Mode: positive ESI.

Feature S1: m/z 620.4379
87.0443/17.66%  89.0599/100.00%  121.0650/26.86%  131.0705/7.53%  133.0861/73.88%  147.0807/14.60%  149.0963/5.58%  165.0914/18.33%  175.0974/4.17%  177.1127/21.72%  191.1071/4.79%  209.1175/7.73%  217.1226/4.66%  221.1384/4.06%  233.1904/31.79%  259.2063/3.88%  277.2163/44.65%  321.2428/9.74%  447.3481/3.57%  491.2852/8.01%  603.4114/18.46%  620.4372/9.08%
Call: Level 3: related to the [M+NH4]+ ion of Nonoxynol-9, CCCCCCCCCc1ccc(OCCOCCOCCOCCOCCOCCOCCOCCOCCO)cc1, with -CH2 (-14.0157 Da). Likely C32H58O10, observed as [M+NH4]+. Reads as one CH2 fewer (demethylated form or lower homolog). Treat the relationship as a lead only. RT 10.4 min.

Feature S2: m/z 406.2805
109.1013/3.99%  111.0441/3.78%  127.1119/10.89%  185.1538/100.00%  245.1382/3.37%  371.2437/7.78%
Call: Ion C20H40NO7+, likely [M+NH4]+ of C20H36O7; structure open. (p = 0.98). RT 10.3 min.

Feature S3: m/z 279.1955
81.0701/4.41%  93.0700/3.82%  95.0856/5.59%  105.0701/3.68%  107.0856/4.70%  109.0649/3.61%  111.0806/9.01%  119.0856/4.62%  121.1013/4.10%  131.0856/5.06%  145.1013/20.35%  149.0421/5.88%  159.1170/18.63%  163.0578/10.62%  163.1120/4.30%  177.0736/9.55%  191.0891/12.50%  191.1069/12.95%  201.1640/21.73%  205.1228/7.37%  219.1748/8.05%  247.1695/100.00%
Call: Composition C17H27O3+; not identified further. (p = 1.00). RT 10.4 min.

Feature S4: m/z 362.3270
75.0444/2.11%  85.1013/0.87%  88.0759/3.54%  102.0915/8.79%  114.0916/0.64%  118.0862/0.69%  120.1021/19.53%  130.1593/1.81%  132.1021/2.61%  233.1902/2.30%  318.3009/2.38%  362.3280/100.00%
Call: Composition C20H44NO4+; not identified further. (p = 1.00). RT 10.0 min.

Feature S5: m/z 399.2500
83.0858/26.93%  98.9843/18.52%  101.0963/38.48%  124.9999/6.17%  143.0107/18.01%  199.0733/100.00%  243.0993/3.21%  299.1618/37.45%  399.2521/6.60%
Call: Tri(butoxyethyl)phosphate, C18H39O7P, [M+H]+, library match (level 2). SMILES C(COP(=O)(OCCOCCCC)OCCOCCCC)OCCCC. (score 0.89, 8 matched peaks). RT 10.4 min.

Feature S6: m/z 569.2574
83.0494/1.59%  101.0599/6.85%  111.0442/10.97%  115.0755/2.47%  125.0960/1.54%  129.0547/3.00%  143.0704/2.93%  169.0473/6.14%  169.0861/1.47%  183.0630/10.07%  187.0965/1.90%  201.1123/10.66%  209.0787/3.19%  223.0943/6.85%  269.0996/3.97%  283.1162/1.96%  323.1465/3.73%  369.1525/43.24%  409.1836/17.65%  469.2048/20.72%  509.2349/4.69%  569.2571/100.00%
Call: Ion C26H42NaO12+, likely [M+Na]+ of C26H42O12; structure open. Likely class: Carboxylic acids and derivatives. (p = 0.98). RT 10.0 min.

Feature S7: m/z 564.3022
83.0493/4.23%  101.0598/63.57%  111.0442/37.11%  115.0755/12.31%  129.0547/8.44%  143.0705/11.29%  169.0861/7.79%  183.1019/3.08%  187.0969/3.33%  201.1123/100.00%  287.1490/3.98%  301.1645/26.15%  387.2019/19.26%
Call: Ion C26H46NO12+, likely [M+NH4]+ of C26H42O12; structure open. Likely class: Carboxylic acids and derivatives. (p = 0.94). RT 10.0 min.

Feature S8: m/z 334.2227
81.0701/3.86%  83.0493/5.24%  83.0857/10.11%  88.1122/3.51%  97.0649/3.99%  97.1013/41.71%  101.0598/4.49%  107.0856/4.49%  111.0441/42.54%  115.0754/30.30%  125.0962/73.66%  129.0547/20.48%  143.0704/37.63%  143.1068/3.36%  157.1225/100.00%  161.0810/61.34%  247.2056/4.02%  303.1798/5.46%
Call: Ion C16H32NO6+, likely [M+NH4]+ of C16H28O6; structure open. (p = 0.99). RT 9.9 min.

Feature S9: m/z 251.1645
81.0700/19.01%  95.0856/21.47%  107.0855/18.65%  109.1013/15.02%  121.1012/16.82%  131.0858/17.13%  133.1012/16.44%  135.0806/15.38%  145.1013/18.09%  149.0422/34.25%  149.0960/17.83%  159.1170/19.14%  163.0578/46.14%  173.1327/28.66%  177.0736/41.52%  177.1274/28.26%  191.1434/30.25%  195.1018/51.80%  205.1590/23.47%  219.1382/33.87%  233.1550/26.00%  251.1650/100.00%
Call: Ion C15H23O3+, likely [M+H]+ of C15H22O3; structure open. (p = 0.94). RT 9.7 min.
Structure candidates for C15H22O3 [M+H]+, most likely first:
- 3,5-Di-Tert-Butyl-4-Hydroxybenzoic Acid, CC(C)(C)c1cc(C(=O)O)cc(C(C)(C)C)c1O: 13%
- none of these: 87%

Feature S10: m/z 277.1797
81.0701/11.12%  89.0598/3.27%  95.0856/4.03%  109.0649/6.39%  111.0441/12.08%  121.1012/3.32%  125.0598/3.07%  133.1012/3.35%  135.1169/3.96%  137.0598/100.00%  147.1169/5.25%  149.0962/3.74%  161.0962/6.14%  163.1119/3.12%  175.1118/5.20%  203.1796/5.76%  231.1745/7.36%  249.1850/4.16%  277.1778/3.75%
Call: Composition C17H25O3+; not identified further. (p = 1.00). RT 10.0 min.

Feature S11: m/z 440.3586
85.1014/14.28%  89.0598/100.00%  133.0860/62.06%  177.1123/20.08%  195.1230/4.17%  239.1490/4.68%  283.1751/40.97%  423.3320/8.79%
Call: Ion C22H50NO7+, likely [M+NH4]+ of C22H46O7; structure open. (p = 0.98). RT 10.3 min.
Structure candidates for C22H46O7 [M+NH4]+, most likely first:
- CCCCCCCCCCOCCOCCOCCOCCOCCOCCO: 45%
- CC(C)CCCCCCCOCCOCCOCCOCCOCCOCCO: 6%
- none of these: 49%

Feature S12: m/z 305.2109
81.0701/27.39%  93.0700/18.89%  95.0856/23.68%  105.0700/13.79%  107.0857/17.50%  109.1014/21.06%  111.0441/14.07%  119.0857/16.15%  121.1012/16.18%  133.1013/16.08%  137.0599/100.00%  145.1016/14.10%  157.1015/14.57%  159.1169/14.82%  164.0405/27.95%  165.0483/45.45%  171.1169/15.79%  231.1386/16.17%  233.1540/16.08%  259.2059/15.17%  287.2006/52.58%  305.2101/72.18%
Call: Composition C19H29O3+; not identified further. (p = 1.00). RT 9.8 min.
Structure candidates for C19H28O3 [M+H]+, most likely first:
- 11-Ketoandrosterone, CC12CC(=O)C3C(CCC4CC(O)CCC43C)C1CCC2=O: 12%
- 1-(4-hydroxy-3-methoxyphenyl)dodec-7-en-3-one, CCCCC=CCCCC(=O)CCc1ccc(O)c(OC)c1: 4%
- none of these: 84%

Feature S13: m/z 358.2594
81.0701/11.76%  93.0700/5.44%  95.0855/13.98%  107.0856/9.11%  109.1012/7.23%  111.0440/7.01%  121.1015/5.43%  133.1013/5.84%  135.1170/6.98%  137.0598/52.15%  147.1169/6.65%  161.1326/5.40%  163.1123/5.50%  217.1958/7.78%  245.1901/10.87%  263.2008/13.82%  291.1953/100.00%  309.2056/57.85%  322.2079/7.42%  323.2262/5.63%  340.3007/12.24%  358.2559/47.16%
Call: Ion C19H36NO5+, likely [M+NH4]+ of C19H32O5; structure open. (p = 0.99). RT 10.3 min.

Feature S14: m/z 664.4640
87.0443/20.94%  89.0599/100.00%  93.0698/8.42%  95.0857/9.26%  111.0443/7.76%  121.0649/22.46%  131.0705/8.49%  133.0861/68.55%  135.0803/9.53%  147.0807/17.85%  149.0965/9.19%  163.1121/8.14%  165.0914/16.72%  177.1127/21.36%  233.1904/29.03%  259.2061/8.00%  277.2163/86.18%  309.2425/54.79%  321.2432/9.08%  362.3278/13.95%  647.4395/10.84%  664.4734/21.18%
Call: Ion C34H66NO11+, likely [M+NH4]+ of C34H62O11; structure open. (p = 0.96). RT 10.4 min.
Structure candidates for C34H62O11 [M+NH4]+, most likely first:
- Oxtoxynol-10, CC(C)(C)CC(C)(C)c1ccc(OCCOCCOCCOCCOCCOCCOCCOCCOCCOCCO)cc1: 13%
- CCCCCCCCc1ccc(OCCOCCOCCOCCOCCOCCOCCOCCOCCOCCO)cc1: 7%
- none of these: 80%

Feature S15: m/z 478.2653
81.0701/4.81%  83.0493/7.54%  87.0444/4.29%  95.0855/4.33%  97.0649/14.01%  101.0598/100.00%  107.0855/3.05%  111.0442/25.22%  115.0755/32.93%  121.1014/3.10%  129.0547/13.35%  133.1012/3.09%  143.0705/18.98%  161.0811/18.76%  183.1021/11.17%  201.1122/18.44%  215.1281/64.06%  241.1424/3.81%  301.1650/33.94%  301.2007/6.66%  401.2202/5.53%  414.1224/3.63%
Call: Ion C22H40NO10+, likely [M+NH4]+ of C22H36O10; structure open. (p = 0.96). RT 9.8 min.

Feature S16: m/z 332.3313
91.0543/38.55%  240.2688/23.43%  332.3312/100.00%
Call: Benzyl-dimethyl-tetradecylammonium, CCCCCCCCCCCCCC[N+](C)(C)Cc1ccccc1 or a close isomer (C23H42N, [M]+). (p = 0.99). RT 10.5 min.
Structure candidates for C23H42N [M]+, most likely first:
- Benzyl-dimethyl-tetradecylammonium, CCCCCCCCCCCCCC[N+](C)(C)Cc1ccccc1: 99%
- none of these: 1%

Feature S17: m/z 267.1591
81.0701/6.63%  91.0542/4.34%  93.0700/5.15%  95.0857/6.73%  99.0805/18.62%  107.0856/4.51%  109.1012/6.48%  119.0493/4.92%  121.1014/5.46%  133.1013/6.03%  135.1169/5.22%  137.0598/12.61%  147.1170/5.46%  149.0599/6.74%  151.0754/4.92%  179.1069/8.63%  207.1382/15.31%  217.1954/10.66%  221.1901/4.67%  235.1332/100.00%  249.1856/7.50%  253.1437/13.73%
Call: Ion C15H23O4+, likely [M+H]+ of C15H22O4; structure open. (p = 0.94). RT 10.0 min.

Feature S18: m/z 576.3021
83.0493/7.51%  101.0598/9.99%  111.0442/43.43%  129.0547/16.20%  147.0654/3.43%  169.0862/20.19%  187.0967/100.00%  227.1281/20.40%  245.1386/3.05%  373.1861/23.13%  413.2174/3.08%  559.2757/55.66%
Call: Ion C27H46NO12+, likely [M+NH4]+ of C27H42O12; structure open. (p = 0.92). RT 10.0 min.

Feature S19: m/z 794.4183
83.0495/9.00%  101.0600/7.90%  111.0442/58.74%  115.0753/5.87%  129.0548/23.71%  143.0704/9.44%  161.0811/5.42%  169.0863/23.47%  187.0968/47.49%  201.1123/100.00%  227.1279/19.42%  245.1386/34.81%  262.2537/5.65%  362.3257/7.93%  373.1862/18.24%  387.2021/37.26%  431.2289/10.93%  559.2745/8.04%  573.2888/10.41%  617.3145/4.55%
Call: Ion C37H64NO17+, likely [M+NH4]+ of C37H60O17; structure open. (p = 0.90). RT 10.1 min.

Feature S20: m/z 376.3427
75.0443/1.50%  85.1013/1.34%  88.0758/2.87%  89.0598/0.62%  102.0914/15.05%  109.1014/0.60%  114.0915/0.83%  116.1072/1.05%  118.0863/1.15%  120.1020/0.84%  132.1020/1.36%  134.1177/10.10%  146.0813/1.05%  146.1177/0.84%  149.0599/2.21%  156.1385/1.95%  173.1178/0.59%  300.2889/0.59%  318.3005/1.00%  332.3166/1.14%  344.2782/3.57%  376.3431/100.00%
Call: Ion C21H46NO4+, likely [M]+ of C21H46NO4; structure open. (p = 0.94). RT 9.9 min.
Structure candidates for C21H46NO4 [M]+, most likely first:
- CCCCCCCCCCCCOCC(O)C[N+](C)(CCO)CCCO (in silico): 15%
- CCCCCCCCCCCCOCC(O)C[N+](CC)(CCO)CCO: 4%
- none of these: 81%

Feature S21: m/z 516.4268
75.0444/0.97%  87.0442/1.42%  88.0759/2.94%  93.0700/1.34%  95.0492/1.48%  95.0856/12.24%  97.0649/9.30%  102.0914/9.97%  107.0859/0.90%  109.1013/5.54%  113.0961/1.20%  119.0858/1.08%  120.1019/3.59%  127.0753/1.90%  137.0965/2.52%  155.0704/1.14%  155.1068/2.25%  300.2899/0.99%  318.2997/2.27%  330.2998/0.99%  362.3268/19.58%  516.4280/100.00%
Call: Ion formula probably C29H58NO6+. (p = 0.88). RT 10.2 min.

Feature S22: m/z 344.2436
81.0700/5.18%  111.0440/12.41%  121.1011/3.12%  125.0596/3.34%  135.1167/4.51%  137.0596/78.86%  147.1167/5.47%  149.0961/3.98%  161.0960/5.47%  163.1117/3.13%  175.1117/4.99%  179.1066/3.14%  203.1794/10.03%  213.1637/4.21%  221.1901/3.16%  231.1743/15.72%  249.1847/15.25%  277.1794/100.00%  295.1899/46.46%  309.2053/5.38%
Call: Composition C18H34NO5+; not identified further. (p = 1.00). RT 10.0 min.

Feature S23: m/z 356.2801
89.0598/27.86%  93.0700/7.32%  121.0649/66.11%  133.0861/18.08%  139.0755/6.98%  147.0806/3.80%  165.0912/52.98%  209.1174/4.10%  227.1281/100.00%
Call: Composition C20H38NO4+; not identified further. (p = 1.00). RT 10.4 min.

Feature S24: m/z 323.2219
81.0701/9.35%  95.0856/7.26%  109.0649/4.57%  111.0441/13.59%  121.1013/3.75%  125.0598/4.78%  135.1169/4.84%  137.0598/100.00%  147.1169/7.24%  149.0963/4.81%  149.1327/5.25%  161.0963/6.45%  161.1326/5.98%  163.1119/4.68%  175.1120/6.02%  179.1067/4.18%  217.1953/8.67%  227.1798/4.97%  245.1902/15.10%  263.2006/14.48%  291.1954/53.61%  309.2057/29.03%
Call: Composition C19H31O4+; not identified further. (p = 0.97). RT 10.3 min.

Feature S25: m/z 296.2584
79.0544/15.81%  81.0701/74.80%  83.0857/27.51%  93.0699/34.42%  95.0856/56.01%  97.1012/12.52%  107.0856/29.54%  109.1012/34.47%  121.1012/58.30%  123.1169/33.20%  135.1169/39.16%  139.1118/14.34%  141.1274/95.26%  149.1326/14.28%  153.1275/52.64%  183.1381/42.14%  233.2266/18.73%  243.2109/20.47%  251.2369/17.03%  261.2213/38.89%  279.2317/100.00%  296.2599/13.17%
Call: Composition C18H34NO2+; not identified further. (p = 1.00). RT 10.3 min.

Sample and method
Source given for the study: environmental samples
Mass spectrometer: Q Exactive
Extract: solid-phase extraction (PPL)
Setting: coral reef, Moorea
Material: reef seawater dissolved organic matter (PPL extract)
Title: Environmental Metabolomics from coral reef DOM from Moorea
